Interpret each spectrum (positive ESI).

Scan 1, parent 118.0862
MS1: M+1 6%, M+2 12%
55.0545=8 <C4H7+ loss of CH5NO2>
72.0808=100 <C4H10N+ loss of CH2O2>
118.0862=11 <C5H12NO2+ precursor>
The ion is C5H12NO2+. Class: Carboxylic acids and derivatives. Confidence 1.00. tR 4.7 min. Collision energy 40.

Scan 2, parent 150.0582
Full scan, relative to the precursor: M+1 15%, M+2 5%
56.0498=91 <C3H6N+ loss of C2H6O2S>
61.0108=39 <C2H5S+ loss of C3H7NO2>
70.0651=6
72.0442=3
74.0236=5 <C2H4NO2+ loss of C3H8S>
74.0600=7 <C3H8NO+ loss of C2H4OS>
84.0442=3 <C4H6NO+ loss of CH6OS>
85.0284=3 <C4H5O2+ loss of CH7NS>
87.0262=11 <C4H7S+ loss of CH5NO2>
88.0755=7
102.0550=29 <C4H8NO2+ loss of CH4S>
104.0528=100 <C4H10NS+ loss of CH2O2>
114.0912=5
132.1017=16
133.0316=58 <C5H9O2S+ loss of NH3>
137.8846=2
150.0579=8 <C5H12NO2S+ precursor>
Level 2: Methionine | C5H11NO2S | [M+H]+ | CSCCC(N)C(=O)O. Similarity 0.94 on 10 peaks. tR 4.7 min. Collision energy 40.

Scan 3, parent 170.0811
68.0495=13 <C4H6N+>
70.0650=25 <C4H8N+>
79.0539=8 <C6H7+ loss of C2H5NO3>
82.0656=7 <C5H8N+ loss of C3H4O3>
84.0443=8 <C4H6NO+ loss of C4H6O2>
84.0808=13 <C5H10N+ loss of C3H2O3>
88.9523=6
96.0808=13 <C6H10N+ loss of C2H2O3>
97.1017=6
110.0714=14
111.0917=100
112.0761=8 <C6H10NO+ loss of C2H2O2>
123.0679=41 <C7H9NO+•>
124.0755=17 <C7H10NO+ loss of CH2O2>
126.1107=9
134.0603=19 <C8H8NO+ loss of 2 H2O>
152.0706=100 <C8H10NO2+ loss of H2O>
152.0899=16
152.1265=17
153.0907=6
170.0815=25 <C8H12NO3+ precursor>
Ion C8H12NO3+, likely [M+H]+ of C8H11NO3; structure open. Confidence 0.90. tR 4.8 min. Collision energy 40.
Ranked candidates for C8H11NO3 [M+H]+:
pyridoxine, Cc1ncc(CO)c(CO)c1O: 18%
Norepinephrine, NCC(O)c1ccc(O)c(O)c1: 4%
none of these: 78%

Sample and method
Source given for the study: Homo sapiens
Mass spectrometer: Thermo Q Exactive Plus Orbitrap
Study design: Metabolomics of myeloid cells isolated from glioblastoma patients, comparing tumor-infiltrating cells with peripheral blood cells. The study examines the creatine pathway in tumor-associated myeloid cells.
Sample: chromatography: HILIC; Water''s Xbridge amide (100 x 3mm, 3.5 um); material: Brain
Title: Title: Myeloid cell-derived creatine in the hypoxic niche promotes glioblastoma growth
